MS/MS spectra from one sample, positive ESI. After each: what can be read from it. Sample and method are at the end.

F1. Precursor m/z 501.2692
201.164, int 10000 C15H21+; 145.101, int 8076 C11H13+; 159.117, int 6416 C12H15+; 131.086, int 5767 C10H11+; 119.086, int 3884 C9H11+; 261.185, int 3354 C17H25O2+; 117.070, int 3298 C9H9+; 105.070, int 3179 C8H9+; 173.133, int 3118 C13H17+; 95.086, int 3074 C7H11+; 91.054, int 2898 C7H7+; 133.101, int 2686; 93.070, int 2544 C7H9+; 107.086, int 2499 C8H11+; 81.070, int 2468 C6H9+; 79.054, int 2312 C6H7+; 121.101, int 2136 C9H13+; 147.117, int 1953 C11H15+; 67.055, int 1593 C5H7+; 371.163, int 1349; 202.167, int 1121; 109.101, int 1028 C8H13+; 433.192, int 889; 135.117, int 847 C10H15+; 69.070, int 728 C5H9+; 89.060, int 589 C4H9O2+; 146.104, int 540; 85.065, int 527 C5H9O+
Which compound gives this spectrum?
C25H41O10+; most likely C25H40O10 as [M+H]+. No structure assigned. (p = 0.79). Retention time: 349 s.

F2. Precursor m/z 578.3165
201.164, int 10000 C15H21+; 261.185, int 6016 C17H25O2+; 145.101, int 5923 C11H13+; 159.117, int 4956 C12H15+; 131.086, int 3811 C10H11+; 119.086, int 2905 C9H11+; 173.133, int 2379 C13H17+; 133.101, int 2250; 117.070, int 2072 C9H9+; 105.070, int 1986 C8H9+; 107.086, int 1936 C8H11+; 95.086, int 1906 C7H11+; 81.070, int 1757 C6H9+; 93.070, int 1729 C7H9+; 91.054, int 1606 C7H7+; 121.101, int 1429 C9H13+; 147.117, int 1388 C11H15+; 79.054, int 1099 C6H7+; 67.055, int 1030 C5H7+; 202.167, int 972; 109.101, int 768 C8H13+; 321.205, int 737 C19H29O4+; 381.226, int 594 C21H33O6+; 135.117, int 592 C10H15+; 85.065, int 499 C5H9O+; 262.188, int 457; 146.104, int 425; 69.070, int 369
Annotation?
C27H48NO12+; most likely C27H44O12 as [M+NH4]+. No structure assigned. (p = 0.90). Retention time: 350 s.

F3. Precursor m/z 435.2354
435.235, int 10000 precursor; 375.214, int 5483 C20H32NaO5+ (loss of C2H4O2); 315.193, int 3176 C18H28NaO3+; 177.164, int 2925 C13H21+; 121.101, int 1570 C9H13+; 95.086, int 1500 C7H11+; 81.070, int 1223 C6H9+; 135.117, int 1041 C10H15+; 107.085, int 994 C8H11+; 93.070, int 950 C7H9+; 149.133, int 765 C11H17+; 178.167, int 757; 98.984, int 741; 109.101, int 711 C8H13+; 376.217, int 598; 133.101, int 566; 392.163, int 490; 175.148, int 468 C13H19+; 67.055, int 464 C5H7+; 255.172, int 460 C16H24NaO+; 401.167, int 457; 119.086, int 453 C9H11+; 123.117, int 446 C9H15+; 147.117, int 377 C11H15+; 79.054, int 335 C6H7+; 237.185, int 330 C15H25O2+; 91.054, int 304 C7H7+; 145.101, int 284 C11H13+
Best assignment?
C22H36NaO7+; most likely C22H36O7 as [M+Na]+. No structure assigned. (p = 0.98). Retention time: 350 s.

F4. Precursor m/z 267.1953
81.070, int 10000 C6H9+; 95.086, int 8608 C7H11+; 149.133, int 5488 C11H17+; 67.055, int 5425 C5H7+; 207.175, int 5264 C14H23O+ (loss of C2H4O2); 133.101, int 5205; 107.086, int 5083 C8H11+; 93.070, int 5005 C7H9+; 109.101, int 4736 C8H13+; 189.164, int 4661 C14H21+ (loss of C2H6O3); 121.101, int 4453 C9H13+; 71.049, int 3835 C4H7O+; 119.086, int 3313 C9H11+; 123.117, int 3179 C9H15+; 83.049, int 3101 C5H7O+; 147.117, int 2798 C11H15+; 105.070, int 2744 C8H9+; 69.070, int 2710 C5H9+; 163.149, int 2488 C12H19+; 95.049, int 2445 C6H7O+; 97.065, int 2272 C6H9O+; 79.054, int 2059 C6H7+; 83.086, int 1840 C6H11+; 57.070, int 1787 C4H9+; 151.112, int 1776 C10H15O+; 55.055, int 1750 C4H7+; 135.117, int 1703 C10H15+; 84.960, int 1681
What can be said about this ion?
The ion is C16H27O3+. (p = 0.99). Retention time: 350 s.

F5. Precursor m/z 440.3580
59.050, int 10000 C3H7O+; 173.154, int 2092 C10H21O2+; 115.112, int 1545 C7H15O+; 57.070, int 1118 C4H9+; 117.091, int 1002 C6H13O2+; 85.029, int 379; 101.096, int 231; 57.034, int 204
What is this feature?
C22H50NO7+; most likely C22H46O7 as [M+NH4]+. No structure assigned. Likely class: Organooxygen compounds. (p = 0.95). Retention time: 352 s.
Candidates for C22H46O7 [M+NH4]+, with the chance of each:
CCCCOCC(C)OCC(C)OCC(C)OCC(C)OCC(C)OCC(C)O, p=29%
CCCCOC(C)COC(C)COC(C)COC(C)COC(C)COC(C)CO, p=18%
CC(C)COC(C)COC(C)COC(C)COC(C)COC(C)COC(C)CO, p=4%
other, p=49%

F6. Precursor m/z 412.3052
371.163, int 10000; 85.028, int 4458 C4H5O2+; 412.306, int 3987 precursor; 372.166, int 1345; 121.101, int 1004 C9H13+; 60.081, int 700 C3H10N+; 135.117, int 659 C10H15+; 95.086, int 643 C7H11+; 93.070, int 638 C7H9+; 145.049, int 622 C6H9O4+; 109.101, int 613 C8H13+; 191.179, int 609 C14H23+; 81.070, int 574 C6H9+; 107.085, int 504 C8H11+; 67.055, int 466 C5H7+; 79.054, int 359; 144.102, int 356; 175.148, int 346; 149.133, int 323; 215.179, int 301; 69.070, int 279; 133.101, int 277; 119.085, int 262; 91.054, int 210
Best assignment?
acylcarnitine; CAR 16:2;O; C23H41NO5; [M+H]+. The places of the oxygens and of any double bond are not determined. Retention time: 352 s.

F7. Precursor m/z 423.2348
59.050, int 10000 C3H7O+; 363.215, int 5127 C19H32NaO5+ (loss of C2H4O2); 423.236, int 4417 precursor; 303.192, int 3262 C17H28NaO3+; 363.176, int 1791 C18H28NaO6+ (loss of C3H8O); 57.070, int 1727 C4H9+; 149.132, int 1285 C11H17+; 95.086, int 1155 C7H11+; 173.153, int 1148 C10H21O2+; 107.086, int 1132 C8H11+; 401.167, int 1074; 93.070, int 1025 C7H9+; 81.070, int 1012 C6H9+; 179.143, int 977 C12H19O+; 115.112, int 884 C7H15O+; 121.101, int 881 C9H13+; 119.085, int 778 C9H11+; 117.091, int 778 C6H13O2+; 161.133, int 736 C12H17+; 105.070, int 710 C8H9+; 109.101, int 698 C8H13+; 133.101, int 637; 89.060, int 588 C4H9O2+; 419.177, int 568; 147.116, int 565 C11H15+; 364.218, int 561; 67.055, int 493 C5H7+; 303.157, int 492 C16H24NaO4+
Annotation?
C21H36NaO7+; most likely C21H36O7 as [M+Na]+. No structure assigned. (p = 0.92). Retention time: 352 s.

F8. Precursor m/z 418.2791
281.210, int 10000 C17H29O3+; 203.180, int 6104 C15H23+; 149.132, int 5840 C11H17+; 95.085, int 5469 C7H11+; 179.143, int 5063 C12H19O+; 221.190, int 4978 C15H25O+; 107.086, int 4707 C8H11+; 161.133, int 4639 C12H17+; 121.101, int 4221 C9H13+; 109.101, int 4009 C8H13+; 81.070, int 3938 C6H9+; 93.070, int 3657 C7H9+; 133.101, int 3022; 147.117, int 2876 C11H15+; 135.117, int 2793 C10H15+; 125.096, int 2698 C8H13O+; 119.086, int 2664 C9H11+; 195.138, int 2522 C12H19O2+; 105.070, int 2454 C8H9+; 177.127, int 2411 C12H17O+; 67.055, int 2021 C5H7+; 163.148, int 1929 C12H19+; 79.054, int 1647 C6H7+; 91.054, int 1547 C7H7+; 341.232, int 1533 C19H33O5+ (loss of C2H7NO2); 69.070, int 1379 C5H9+; 123.117, int 1372 C9H15+; 85.065, int 1165 C5H9O+
What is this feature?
C21H40NO7+; most likely C21H36O7 as [M+NH4]+. No structure assigned. (p = 0.98). Retention time: 353 s.

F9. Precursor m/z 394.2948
85.029, int 10000 C4H5O2+; 394.295, int 5508 precursor; 60.081, int 2019 C3H10N+; 95.086, int 1917 C7H11+; 81.070, int 1699 C6H9+; 67.055, int 1422 C5H7+; 109.101, int 1135 C8H13+; 199.169, int 726 C12H23O2+; 123.117, int 540 C9H15+; 144.102, int 527 C7H14NO2+; 93.070, int 445 C7H9+; 121.101, int 345; 135.117, int 340; 79.054, int 257; 107.086, int 257; 335.221, int 240; 149.133, int 236; 200.173, int 236; 69.070, int 236; 86.032, int 227; 55.055, int 215; 133.101, int 209
Identity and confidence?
Fragments are those of a acylcarnitine. Mass fits CAR 16:3, C23H39NO4, as [M+H]+. Retention time: 353 s.

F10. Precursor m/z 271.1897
95.085, int 10000 C7H11+; 81.070, int 3384 C6H9+; 109.101, int 3145 C8H13+; 151.148, int 2145 C11H19+; 67.055, int 1591 C5H7+; 69.034, int 828 C4H5O+; 69.070, int 404 C5H9+; 96.089, int 312; 83.086, int 239
Identity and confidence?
C15H27O4+; most likely C15H26O4 as [M+H]+. No structure assigned. (p = 0.90). Retention time: 354 s.

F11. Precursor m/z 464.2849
69.034, int 10000 C4H5O+; 271.154, int 5137 C14H23O5+; 151.112, int 4470 C10H15O+; 133.101, int 4111; 107.085, int 2352 C8H11+; 211.133, int 1643 C12H19O3+; 129.055, int 1300 C6H9O3+; 105.070, int 1294 C8H9+; 91.054, int 795 C7H7+; 81.070, int 695 C6H9+; 93.070, int 551 C7H9+; 401.167, int 539; 111.080, int 521 C7H11O+; 123.117, int 505 C9H15+; 67.055, int 504 C5H7+; 79.054, int 374; 109.101, int 354; 419.178, int 334; 272.157, int 308; 81.034, int 277; 83.086, int 254; 95.085, int 248; 447.346, int 231
Identity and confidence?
C22H42NO9+; most likely C22H38O9 as [M+NH4]+. No structure assigned. (p = 0.99). Retention time: 354 s.

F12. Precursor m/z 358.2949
85.028, int 10000 C4H5O2+; 358.295, int 3811 precursor; 60.081, int 1063 C3H10N+; 299.221, int 847 C17H31O4+ (loss of C3H9N); 197.190, int 414 C13H25O+; 57.070, int 377; 71.086, int 285; 144.102, int 259; 85.101, int 241
Which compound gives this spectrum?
Lipid: CAR 13:0 (C20H39NO4, [M+H]+). The spectrum gives chain length, not branching or attachment site. Retention time: 354 s.

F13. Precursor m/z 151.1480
95.086, int 10000 C7H11+ (loss of C4H8); 128.019, int 4006; 81.070, int 3936 C6H9+ (loss of C5H10); 109.101, int 3660 C8H13+ (loss of C3H6); 88.023, int 3013; 67.055, int 2935 C5H7+ (loss of C6H12); 100.024, int 1979; 151.148, int 1167 precursor; 105.003, int 912; 97.028, int 759; 79.018, int 726; 118.035, int 641; 146.030, int 567; 69.070, int 527 C5H9+ (loss of C6H10); 86.993, int 517; 129.020, int 430; 89.060, int 418; 110.009, int 406; 87.004, int 384; 96.089, int 365; 82.014, int 324; 55.055, int 307; 107.085, int 294; 97.010, int 250; 79.054, int 246; 129.075, int 217; 83.086, int 215; 105.070, int 209
Identity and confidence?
The ion is C11H19+. (p = 1.00). Retention time: 355 s.

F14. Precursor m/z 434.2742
177.164, int 10000 C13H21+; 199.169, int 7866 C12H23O2+; 95.085, int 4521 C7H11+; 121.101, int 4377 C9H13+; 89.060, int 3145 C4H9O2+; 135.117, int 2786 C10H15+; 81.070, int 2625 C6H9+; 107.086, int 2142 C8H11+; 133.086, int 1721; 93.070, int 1534 C7H9+; 109.101, int 1212 C8H13+; 237.185, int 1131 C15H25O2+; 200.172, int 889; 67.055, int 797 C5H7+; 297.205, int 786 C17H29O4+; 71.086, int 708 C5H11+; 79.054, int 619 C6H7+; 178.167, int 540; 149.132, int 531 C11H17+; 375.215, int 516; 57.070, int 510 C4H9+; 87.044, int 489 C4H7O2+; 177.113, int 476 C8H17O4+; 69.070, int 395; 83.086, int 392; 85.101, int 384; 97.101, int 350; 195.174, int 347
Which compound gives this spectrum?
C21H40NO8+; most likely C21H36O8 as [M+NH4]+. No structure assigned. Likely class: Carboxylic acids and derivatives. (p = 0.96). Retention time: 356 s.

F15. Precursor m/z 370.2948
85.028, int 10000 C4H5O2+; 370.295, int 3679 precursor; 60.081, int 1221 C3H10N+; 311.221, int 441 C18H31O4+ (loss of C3H9N); 144.102, int 280; 209.190, int 245; 191.179, int 244; 86.032, int 208; 95.085, int 208; 121.101, int 203
Best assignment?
acylcarnitine; CAR 14:1; C21H39NO4; [M+H]+. Retention time: 356 s.

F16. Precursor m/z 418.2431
149.132, int 10000 C11H17+; 177.127, int 7896 C12H17O+; 93.070, int 5513 C7H9+; 107.085, int 4421 C8H11+; 195.138, int 3970 C12H19O2+; 95.085, int 3735 C7H11+; 135.117, int 3647 C10H15+; 81.070, int 3203 C6H9+; 159.117, int 3171 C12H15+; 221.154, int 3020 C14H21O2+; 119.086, int 2842 C9H11+; 121.101, int 2637 C9H13+; 203.179, int 2456 C15H23+; 133.101, int 2275; 281.174, int 1836 C16H25O4+; 161.133, int 1779 C12H17+; 109.101, int 1749 C8H13+; 185.132, int 1544 C14H17+; 175.148, int 1537 C13H19+; 105.070, int 1364 C8H9+; 203.143, int 1343 C14H19O+; 281.210, int 1338 C17H29O3+; 255.159, int 1332 C14H23O4+; 147.117, int 1327 C11H15+; 79.054, int 1313 C6H7+; 221.189, int 1289 C15H25O+; 67.055, int 1216 C5H7+; 137.096, int 1011 C9H13O+
Annotation?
C20H36NO8+; most likely C20H32O8 as [M+NH4]+. No structure assigned. (p = 0.99). Retention time: 358 s.

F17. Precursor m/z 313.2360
295.226, int 10000 C18H31O3+ (loss of H2O); 277.216, int 4502 C18H29O2+ (loss of 2 H2O); 313.234, int 2488 precursor; 165.127, int 2374 C11H17O+; 81.070, int 2185 C6H9+; 95.086, int 2169 C7H11+; 294.214, int 1805; 109.101, int 1544 C8H13+; 67.055, int 1412 C5H7+; 85.101, int 1371 C6H13+; 107.085, int 1282 C8H11+; 84.960, int 1256; 69.070, int 1231 C5H9+; 93.070, int 1219 C7H9+; 116.986, int 1218; 133.101, int 1183; 121.101, int 1093 C9H13+; 134.996, int 1057; 57.070, int 1006 C4H9+; 113.096, int 984 C7H13O+; 83.086, int 957 C6H11+; 79.055, int 834 C6H7+; 98.975, int 833; 151.111, int 822 C10H15O+; 149.132, int 814 C11H17+; 91.054, int 802 C7H7+; 296.230, int 801; 97.101, int 789 C7H13+
What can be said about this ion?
C18H33O4+; most likely C18H32O4 as [M+H]+. No structure assigned. (p = 0.89). Retention time: 358 s.

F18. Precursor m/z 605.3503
605.352, int 10000 precursor; 89.060, int 6475 C4H9O2+; 133.086, int 3538; 87.044, int 2737 C4H7O2+; 71.086, int 1475 C5H11+; 73.029, int 1414 C3H5O2+; 177.112, int 1248 C8H17O4+; 85.101, int 1059 C6H13+; 271.205, int 1025 C19H27O+; 57.070, int 895 C4H9+; 119.085, int 743 C9H11+; 95.085, int 742 C7H11+; 145.101, int 702 C11H13+; 81.070, int 679 C6H9+; 93.070, int 674 C7H9+; 80.055, int 631; 447.347, int 607; 131.085, int 601 C10H11+; 201.164, int 580 C15H21+; 159.117, int 565 C12H15+; 121.101, int 563 C9H13+; 275.111, int 540 C10H20NaO7+; 133.101, int 533; 211.145, int 525; 131.070, int 518 C6H11O3+; 173.132, int 507 C13H17+; 117.070, int 501 C9H9+; 102.068, int 497
Annotation?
C28H54NaO12+; most likely C28H54O12 as [M+Na]+. No structure assigned. Another ion of the same compound would help confirm this. (p = 0.92). Retention time: 359 s.

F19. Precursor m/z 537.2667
537.266, int 10000 precursor; 477.245, int 4341 C24H38NaO8+ (loss of C2H4O2); 417.224, int 3521 C22H34NaO6+; 357.203, int 2693 C20H30NaO4+; 89.060, int 2489 C4H9O2+; 95.086, int 1240 C7H11+; 133.086, int 1203; 93.070, int 1019 C7H9+; 81.070, int 965 C6H9+; 133.101, int 860; 121.101, int 859 C9H13+; 107.085, int 859 C8H11+; 109.101, int 762 C8H13+; 135.117, int 757 C10H15+; 119.086, int 735 C9H11+; 91.054, int 674 C7H7+; 105.070, int 667 C8H9+; 79.054, int 613 C6H7+; 71.086, int 605 C5H11+; 57.070, int 605 C4H9+; 87.044, int 600 C4H7O2+; 67.054, int 591 C5H7+; 161.132, int 578 C12H17+; 73.029, int 576 C3H5O2+; 297.180, int 563; 145.101, int 554 C11H13+; 199.169, int 553 C12H23O2+; 147.117, int 547 C11H15+
Which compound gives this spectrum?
C26H42NaO10+; most likely C26H42O10 as [M+Na]+. No structure assigned. (p = 0.97). Retention time: 360 s.

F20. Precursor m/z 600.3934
89.060, int 10000 C4H9O2+; 199.169, int 9731 C12H23O2+; 133.086, int 5596; 87.044, int 2666 C4H7O2+; 73.029, int 2380 C3H5O2+; 177.112, int 2089 C8H17O4+; 71.086, int 1705 C5H11+; 102.068, int 1543; 103.039, int 1379 C4H7O3+; 80.055, int 1063; 85.101, int 994 C6H13+; 73.065, int 984 C4H9O+; 57.070, int 940 C4H9+; 95.085, int 862 C7H11+; 93.070, int 797 C7H9+; 221.139, int 775 C10H21O5+; 81.070, int 762 C6H9+; 95.049, int 746 C6H7O+; 131.086, int 723 C10H11+; 119.086, int 715 C9H11+; 105.070, int 706 C8H9+; 166.090, int 670; 113.059, int 665 C6H9O2+; 124.081, int 656; 145.101, int 632 C11H13+; 71.049, int 600 C4H7O+; 157.101, int 586 C12H13+; 188.103, int 581
Best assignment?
C28H58NO12+; most likely C28H54O12 as [M+NH4]+. No structure assigned. (p = 0.95). Retention time: 360 s.
Candidates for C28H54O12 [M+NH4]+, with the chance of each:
CCCCCCCCCC(=O)OCCOCCOCCOCCOCCOCCOCCOCCOCC(=O)O, p=26%
CCCCCCCCCC(=O)OCCOC(=O)COCCOCCOCCOCCOCCOCCOCCO (in silico), p=5%
other, p=69%

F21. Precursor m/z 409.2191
409.219, int 10000 precursor; 349.199, int 6885 C18H30NaO5+ (loss of C2H4O2); 289.177, int 5127 C16H26NaO3+; 207.174, int 3777 C14H23O+; 81.070, int 1484 C6H9+; 171.138, int 1340 C10H19O2+; 199.169, int 1033 C12H23O2+; 109.101, int 1024 C8H13+; 95.086, int 970 C7H11+; 267.196, int 876 C16H27O3+; 350.202, int 839; 93.070, int 802 C7H9+; 107.086, int 712 C8H11+; 121.101, int 709 C9H13+; 151.112, int 650 C10H15O+; 133.102, int 641; 149.133, int 603 C11H17+; 69.070, int 507 C5H9+; 189.163, int 488 C14H21+; 123.117, int 486 C9H15+; 135.117, int 473 C10H15+; 83.049, int 457 C5H7O+; 138.022, int 394; 119.085, int 386 C9H11+; 79.054, int 380 C6H7+; 147.116, int 375 C11H15+; 89.060, int 375 C4H9O2+; 165.163, int 375 C12H21+
Identity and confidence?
C20H34NaO7+; most likely C20H34O7 as [M+Na]+. No structure assigned. (p = 0.98). Retention time: 360 s.

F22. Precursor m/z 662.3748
285.221, int 10000 C20H29O+; 89.060, int 9404 C4H9O2+; 227.180, int 7798 C17H23+; 267.210, int 5542 C20H27+; 145.101, int 5415 C11H13+; 131.085, int 5151 C10H11+; 133.086, int 5142; 133.101, int 4905; 159.117, int 4351 C12H15+; 171.117, int 4109 C13H15+; 185.132, int 4033 C14H17+; 93.070, int 3945 C7H9+; 345.242, int 3835 C22H33O3+; 119.086, int 3606 C9H11+; 95.086, int 3584 C7H11+; 173.133, int 3484 C13H17+; 147.117, int 3447 C11H15+; 81.070, int 3201 C6H9+; 105.070, int 3157 C8H9+; 121.101, int 3076 C9H13+; 107.086, int 3003 C8H11+; 85.065, int 2988 C5H9O+; 211.148, int 2966 C16H19+; 87.044, int 2795 C4H7O2+; 197.132, int 2627 C15H17+; 117.070, int 2512 C9H9+; 143.086, int 2461 C11H11+; 157.101, int 2440 C12H13+
Annotation?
C32H56NO13+; most likely C32H52O13 as [M+NH4]+. No structure assigned. (p = 0.91). Retention time: 361 s.

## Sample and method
Sample origin: Homo sapiens
Mass spectrometer: Q Exactive
Study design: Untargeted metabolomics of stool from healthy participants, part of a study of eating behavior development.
Material: stool
Clinical group: healthy
Method: C18 RP-UHPLC, Q Exactive, positive mode
Extract: ethanol-water (9:1)
Study: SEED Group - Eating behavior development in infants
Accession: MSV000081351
